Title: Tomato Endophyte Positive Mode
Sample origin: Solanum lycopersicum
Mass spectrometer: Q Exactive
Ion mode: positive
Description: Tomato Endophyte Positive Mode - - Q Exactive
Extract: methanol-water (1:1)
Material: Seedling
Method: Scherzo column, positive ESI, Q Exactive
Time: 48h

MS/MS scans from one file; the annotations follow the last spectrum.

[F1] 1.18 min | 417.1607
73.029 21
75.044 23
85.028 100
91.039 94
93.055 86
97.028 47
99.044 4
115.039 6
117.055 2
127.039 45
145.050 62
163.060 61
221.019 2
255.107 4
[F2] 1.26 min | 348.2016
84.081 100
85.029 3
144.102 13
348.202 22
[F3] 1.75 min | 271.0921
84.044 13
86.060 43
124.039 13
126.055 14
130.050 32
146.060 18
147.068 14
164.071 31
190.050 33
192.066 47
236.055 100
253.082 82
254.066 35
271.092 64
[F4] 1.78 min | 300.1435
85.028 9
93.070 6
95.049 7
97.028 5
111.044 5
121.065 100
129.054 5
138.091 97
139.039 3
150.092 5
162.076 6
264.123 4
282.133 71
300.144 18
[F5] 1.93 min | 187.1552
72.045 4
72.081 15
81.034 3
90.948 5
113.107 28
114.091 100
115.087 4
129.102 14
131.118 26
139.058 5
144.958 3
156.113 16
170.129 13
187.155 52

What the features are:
F1 (417.1607): Peaks explained: 91.039 C3H7O3+, 85.028 C4H5O2+. C15H29O13+; most likely C15H28O13 as [M+H]+. No structure assigned. Class: Glycerolipids.
F2 (348.2016): Level 4: C16H30NO7+.
F3 (271.0921): C11H15N2O6+; most likely C11H14N2O6 as [M+H]+. No structure assigned.
F4 (300.1435): Fragments: 138.091 C8H12NO+, 121.065 C8H9O+. C14H22NO6+; most likely C14H21NO6 as [M+H]+. No structure assigned.
Structure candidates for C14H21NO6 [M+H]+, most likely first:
- OCC1OC(NCCc2ccc(O)cc2)C(O)C(O)C1O (in silico): 0.07
- NCCc1ccc(OC2OC(CO)C(O)C(O)C2O)cc1 (in silico): 0.03
- not listed: 0.90
F5 (187.1552): C8H19N4O+; most likely C8H18N4O as [M+H]+. No structure assigned. Class: Carboxylic acids and derivatives.
Structure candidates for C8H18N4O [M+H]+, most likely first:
- CN=C(N)NCCCCNC(C)=O (in silico): 0.13
- not listed: 0.87
